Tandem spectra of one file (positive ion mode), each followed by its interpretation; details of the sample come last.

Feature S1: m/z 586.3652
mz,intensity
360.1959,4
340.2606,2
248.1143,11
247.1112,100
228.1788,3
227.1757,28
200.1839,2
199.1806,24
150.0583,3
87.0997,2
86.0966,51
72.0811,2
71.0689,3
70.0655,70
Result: Ion C28H52N5O6S+, likely [M+H]+ of C28H51N5O6S; structure open. Likely class: Polypeptides. (p = 0.99). Elutes at 3.0 min.
Peak assignments: 70.0655 C4H8N+; 86.0966 C5H12N+; 199.1806 C11H23N2O+; 227.1757 C12H23N2O2+

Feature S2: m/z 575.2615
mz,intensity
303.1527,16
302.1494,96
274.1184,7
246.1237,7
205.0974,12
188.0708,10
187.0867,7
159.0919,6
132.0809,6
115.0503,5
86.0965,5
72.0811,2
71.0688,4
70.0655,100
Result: The ion is C30H35N6O6+. (p = 0.98). Elutes at 3.1 min.
Peak assignments: 70.0655 C4H8N+; 86.0965 C5H12N+; 115.0503 C4H7N2O2+; 132.0809 C9H10N+; 159.0919 C10H11N2+; 187.0867 C11H11N2O+; 188.0708 C11H10NO2+; 205.0974 C11H13N2O2+; 246.1237 C13H16N3O2+; 274.1184 C14H16N3O3+; 302.1494 C16H20N3O3+

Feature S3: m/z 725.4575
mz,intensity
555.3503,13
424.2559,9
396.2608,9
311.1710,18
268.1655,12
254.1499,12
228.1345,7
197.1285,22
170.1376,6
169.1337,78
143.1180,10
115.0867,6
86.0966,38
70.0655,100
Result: Ion C34H61N8O9+, likely [M+H]+ of C34H60N8O9; structure open. (p = 0.97). Elutes at 3.1 min.
Peak assignments: 70.0655 C4H8N+; 86.0966 C5H12N+; 115.0867 C5H11N2O+; 143.1180 C7H15N2O+; 169.1337 C9H17N2O+; 197.1285 C10H17N2O2+; 228.1345 C10H18N3O3+; 254.1499 C12H20N3O3+; 268.1655 C13H22N3O3+; 555.3503 C26H47N6O7+

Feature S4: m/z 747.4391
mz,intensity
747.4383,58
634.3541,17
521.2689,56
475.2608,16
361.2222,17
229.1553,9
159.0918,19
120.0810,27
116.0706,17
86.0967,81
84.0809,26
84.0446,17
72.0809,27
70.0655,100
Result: Ion C34H60N8NaO9+, likely [M+Na]+ of C34H60N8O9; structure open. This ion alone may not settle the call. (p = 0.91). Elutes at 3.1 min.
Peak assignments: 70.0655 C4H8N+; 72.0809 C4H10N+; 84.0446 C4H6NO+; 84.0809 C5H10N+; 86.0967 C5H12N+; 116.0706 C5H10NO2+; 159.0918 C10H11N2+; 229.1553 C11H21N2O3+; 747.4383 C34H60N8NaO9+ precursor

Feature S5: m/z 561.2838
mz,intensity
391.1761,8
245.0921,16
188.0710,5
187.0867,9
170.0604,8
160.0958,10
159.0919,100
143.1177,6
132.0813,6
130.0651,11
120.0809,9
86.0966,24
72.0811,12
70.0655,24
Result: Ion C30H37N6O5+, likely [M+H]+ of C30H36N6O5; structure open. (p = 0.96). Elutes at 3.1 min.
Peak assignments: 70.0655 C4H8N+; 72.0811 C4H10N+; 86.0966 C5H12N+; 130.0651 C9H8N+; 132.0813 C9H10N+; 143.1177 C7H15N2O+; 159.0919 C10H11N2+; 170.0604 C11H8NO+; 187.0867 C11H11N2O+; 188.0710 C11H10NO2+; 245.0921 C13H13N2O3+; 391.1761 C22H23N4O3+

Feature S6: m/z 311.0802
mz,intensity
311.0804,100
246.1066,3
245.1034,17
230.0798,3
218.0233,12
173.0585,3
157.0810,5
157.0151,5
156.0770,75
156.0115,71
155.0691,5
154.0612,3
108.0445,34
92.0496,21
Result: Level 2: Sulfadimethoxine | C12H14N4O4S | [M+H]+ | COc1cc(NS(=O)(=O)c2ccc(N)cc2)nc(OC)n1 The spectrum does not separate it from Sulfadoxine (COc1ncnc(NS(=O)(=O)c2ccc(N)cc2)c1OC). Elutes at 3.1 min.
Peak assignments: 92.0496 C6H6N+; 108.0445 C6H6NO+; 154.0612 C6H8N3O2+; 156.0115 C6H6NO2S+; 156.0770 C6H10N3O2+; 218.0233 C6H8N3O4S+; 245.1034 C12H13N4O2+; 311.0804 C12H15N4O4S+ precursor

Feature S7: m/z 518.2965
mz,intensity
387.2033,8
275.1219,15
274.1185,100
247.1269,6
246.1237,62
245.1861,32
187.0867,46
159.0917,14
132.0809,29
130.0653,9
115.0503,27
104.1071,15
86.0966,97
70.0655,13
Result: Ion C26H40N5O6+, likely [M+H]+ of C26H39N5O6; structure open. (p = 1.00). Elutes at 3.1 min.
Peak assignments: 70.0655 C4H8N+; 86.0966 C5H12N+; 104.1071 C5H14NO+; 115.0503 C4H7N2O2+; 130.0653 C9H8N+; 132.0809 C9H10N+; 159.0917 C10H11N2+; 187.0867 C11H11N2O+; 245.1861 C12H25N2O3+; 246.1237 C13H16N3O2+; 274.1185 C14H16N3O3+; 387.2033 C20H27N4O4+

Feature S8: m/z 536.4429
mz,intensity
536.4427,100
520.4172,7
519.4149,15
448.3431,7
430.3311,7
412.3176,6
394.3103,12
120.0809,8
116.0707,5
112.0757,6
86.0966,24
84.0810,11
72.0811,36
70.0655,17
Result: Ion C31H58N3O4+, likely [M+H]+ of C31H57N3O4; structure open. (p = 0.97). Elutes at 3.2 min.
Possible structures for C31H57N3O4 [M+H]+ (probability): CC(CCC(=O)NCCCNCCCCN)C1CCC2C3C(O)C(O)C4CC(O)CCC4(C)C3CCC12C (in silico), p=0.10; CC(CCC(=O)NCCCNCCCCN)C1C(O)CC2C3C(O)CC4CC(O)CCC4(C)C3CCC21C (in silico), p=0.03; none of these, p=0.87
Peak assignments: 70.0655 C4H8N+; 72.0811 C4H10N+; 84.0810 C5H10N+; 86.0966 C5H12N+; 112.0757 C6H10NO+; 116.0707 C5H10NO2+; 394.3103 C24H42O4+•; 412.3176 C22H42N3O4+; 448.3431 C27H46NO4+; 519.4149 C31H55N2O4+; 536.4427 C31H58N3O4+ precursor

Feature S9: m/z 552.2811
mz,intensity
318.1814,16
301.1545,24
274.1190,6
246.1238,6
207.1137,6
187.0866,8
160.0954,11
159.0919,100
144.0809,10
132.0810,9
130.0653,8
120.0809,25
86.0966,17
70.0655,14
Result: Ion C29H38N5O6+, likely [M+H]+ of C29H37N5O6; structure open. (p = 0.99). Elutes at 3.2 min.
Peak assignments: 70.0655 C4H8N+; 86.0966 C5H12N+; 130.0653 C9H8N+; 132.0810 C9H10N+; 144.0809 C10H10N+; 159.0919 C10H11N2+; 187.0866 C11H11N2O+; 207.1137 C11H15N2O2+; 246.1238 C13H16N3O2+; 274.1190 C14H16N3O3+; 301.1545 C17H21N2O3+; 318.1814 C17H24N3O3+

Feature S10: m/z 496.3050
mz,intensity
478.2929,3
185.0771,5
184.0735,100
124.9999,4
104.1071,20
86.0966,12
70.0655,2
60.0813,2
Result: Lipid PC 15:0 (C23H46NO8P, [M+H]+); chains and positions are not fixed. (p = 0.95). Elutes at 3.2 min.
Peak assignments: 86.0966 C5H12N+; 104.1071 C5H14NO+; 124.9999 C2H6O4P+; 184.0735 C5H15NO4P+

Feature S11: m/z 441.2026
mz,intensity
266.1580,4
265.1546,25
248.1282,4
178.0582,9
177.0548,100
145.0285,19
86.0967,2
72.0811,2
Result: Diferuloyl putrescine, C24H28N2O6, [M+H]+, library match (level 2). SMILES C(=CC(=O)NCCCCNC(=O)C=Cc1ccc(O)c(OC)c1)c1ccc(O)c(OC)c1. Elutes at 3.2 min.
Peak assignments: 145.0285 C9H5O2+; 177.0548 C10H9O3+ feruloyl acylium; 248.1282 C14H18NO3+; 265.1546 C14H21N2O3+

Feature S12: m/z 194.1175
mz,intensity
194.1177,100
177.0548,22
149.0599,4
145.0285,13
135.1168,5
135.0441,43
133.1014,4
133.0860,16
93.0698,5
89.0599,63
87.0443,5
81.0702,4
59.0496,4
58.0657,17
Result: The ion is C11H16NO2+. (p = 1.00). Elutes at 3.3 min.
Possible structures for C11H16NO2 [M]+ (probability): (4-carboxyphenyl)methyl-trimethylazanium, C[N+](C)(C)Cc1ccc(C(=O)O)cc1, p=0.15; none of these, p=0.85
Peak assignments: 58.0657 C3H8N+; 59.0496 C3H7O+; 81.0702 C6H9+; 87.0443 C4H7O2+; 93.0698 C7H9+; 133.1014 C10H13+; 135.0441 C8H7O2+; 135.1168 C10H15+; 149.0599 C9H9O2+; 194.1177 C11H16NO2+ precursor

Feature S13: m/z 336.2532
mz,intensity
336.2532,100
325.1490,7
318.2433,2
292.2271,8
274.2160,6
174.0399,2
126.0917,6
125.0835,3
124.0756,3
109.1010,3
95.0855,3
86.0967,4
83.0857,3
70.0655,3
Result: The ion is C20H34NO3+. (p = 0.96). Elutes at 3.3 min.
Peak assignments: 70.0655 C4H8N+; 83.0857 C6H11+; 86.0967 C5H12N+; 95.0855 C7H11+; 109.1010 C8H13+; 124.0756 C7H10NO+; 126.0917 C7H12NO+; 274.2160 C18H28NO+; 292.2271 C18H30NO2+; 318.2433 C20H32NO2+; 336.2532 C20H34NO3+ precursor

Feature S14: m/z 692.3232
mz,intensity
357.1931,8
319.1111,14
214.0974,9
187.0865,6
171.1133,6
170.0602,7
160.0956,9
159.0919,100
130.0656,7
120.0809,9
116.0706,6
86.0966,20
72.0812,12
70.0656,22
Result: The ion is C35H46N7O6S+. (p = 0.97). Elutes at 3.3 min.
Peak assignments: 70.0656 C4H8N+; 72.0812 C4H10N+; 86.0966 C5H12N+; 116.0706 C5H10NO2+; 130.0656 C9H8N+; 159.0919 C10H11N2+; 171.1133 C8H15N2O2+; 187.0865 C11H11N2O+

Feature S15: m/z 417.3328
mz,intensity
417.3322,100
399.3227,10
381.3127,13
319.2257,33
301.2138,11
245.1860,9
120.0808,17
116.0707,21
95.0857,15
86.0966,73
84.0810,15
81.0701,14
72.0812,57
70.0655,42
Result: The ion is C22H45N2O5+. (p = 0.99). Elutes at 3.3 min.
Peak assignments: 70.0655 C4H8N+; 72.0812 C4H10N+; 81.0701 C6H9+; 84.0810 C5H10N+; 86.0966 C5H12N+; 95.0857 C7H11+; 116.0707 C5H10NO2+; 245.1860 C12H25N2O3+; 301.2138 C15H29N2O4+; 381.3127 C22H41N2O3+; 399.3227 C22H43N2O4+; 417.3322 C22H45N2O5+ precursor

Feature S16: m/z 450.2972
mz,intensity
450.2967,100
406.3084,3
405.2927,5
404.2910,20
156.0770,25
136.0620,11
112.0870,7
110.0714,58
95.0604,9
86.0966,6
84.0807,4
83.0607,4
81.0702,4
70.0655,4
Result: Ion C24H40N3O5+, likely [M+H]+ of C24H39N3O5; structure open. Likely class: Carboxylic acids and derivatives. (p = 0.75). Elutes at 3.3 min.
Peak assignments: 70.0655 C4H8N+; 81.0702 C6H9+; 83.0607 C4H7N2+; 84.0807 C5H10N+; 86.0966 C5H12N+; 95.0604 C5H7N2+; 110.0714 C5H8N3+; 112.0870 C5H10N3+; 156.0770 C6H10N3O2+; 404.2910 C23H38N3O3+; 406.3084 C23H40N3O3+; 450.2967 C24H40N3O5+ precursor

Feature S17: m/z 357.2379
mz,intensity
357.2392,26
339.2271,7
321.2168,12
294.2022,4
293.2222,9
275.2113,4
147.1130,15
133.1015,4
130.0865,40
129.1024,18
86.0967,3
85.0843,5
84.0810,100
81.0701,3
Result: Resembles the [M+H]+ spectrum of FA 12:2 amide of lysine (m/z 325.2486); the precursor differs by +O2. Likely C18H32N2O5, observed as [M+H]+. Most simply two more oxygens, position undetermined. Treat the relationship as a lead only. Elutes at 3.4 min.
Peak assignments: 81.0701 C6H9+; 84.0810 C5H10N+; 86.0967 C5H12N+; 129.1024 C6H13N2O+; 130.0865 C6H12NO2+; 133.1015 C10H13+; 147.1130 C6H15N2O2+; 321.2168 C18H29N2O3+; 339.2271 C18H31N2O4+; 357.2392 C18H33N2O5+ precursor

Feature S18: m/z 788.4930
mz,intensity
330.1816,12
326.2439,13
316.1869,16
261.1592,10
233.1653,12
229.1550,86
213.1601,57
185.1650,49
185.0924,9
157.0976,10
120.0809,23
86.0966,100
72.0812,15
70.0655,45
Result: Ion C40H66N7O9+, likely [M+H]+ of C40H65N7O9; structure open. Likely class: Polypeptides. (p = 0.98). Elutes at 3.4 min.
Peak assignments: 70.0655 C4H8N+; 72.0812 C4H10N+; 86.0966 C5H12N+; 157.0976 C7H13N2O2+; 185.0924 C8H13N2O3+; 185.1650 C10H21N2O+; 213.1601 C11H21N2O2+; 229.1550 C11H21N2O3+; 233.1653 C14H21N2O+; 261.1592 C15H21N2O2+; 326.2439 C17H32N3O3+; 330.1816 C18H24N3O3+

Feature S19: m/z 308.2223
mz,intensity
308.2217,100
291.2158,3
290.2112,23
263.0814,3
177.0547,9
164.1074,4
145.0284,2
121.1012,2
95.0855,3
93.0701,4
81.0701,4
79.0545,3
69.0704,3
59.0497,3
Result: The ion is C18H30NO3+. (p = 0.99). Elutes at 3.4 min.
Peak assignments: 59.0497 C3H7O+; 69.0704 C5H9+; 79.0545 C6H7+; 81.0701 C6H9+; 93.0701 C7H9+; 95.0855 C7H11+; 121.1012 C9H13+; 145.0284 C9H5O2+; 164.1074 C10H14NO+; 290.2112 C18H28NO2+; 308.2217 C18H30NO3+ precursor

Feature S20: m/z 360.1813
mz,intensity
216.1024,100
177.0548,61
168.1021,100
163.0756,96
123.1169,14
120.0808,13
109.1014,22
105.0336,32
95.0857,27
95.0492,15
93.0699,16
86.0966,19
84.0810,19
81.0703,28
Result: The ion is C20H26NO5+. (p = 0.92). Elutes at 3.4 min.
Peak assignments: 81.0703 C6H9+; 84.0810 C5H10N+; 86.0966 C5H12N+; 93.0699 C7H9+; 95.0492 C6H7O+; 95.0857 C7H11+; 105.0336 C7H5O+; 109.1014 C8H13+; 123.1169 C9H15+; 163.0756 C10H11O2+; 168.1021 C9H14NO2+; 177.0548 C10H9O3+; 216.1024 C13H14NO2+

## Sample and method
Sample origin: Mus musculus
MS platform: QExactive
Strain: DBA/2J
Material: feces
Time: 1 week
Data set: Mouse Paroxetine administration
MassIVE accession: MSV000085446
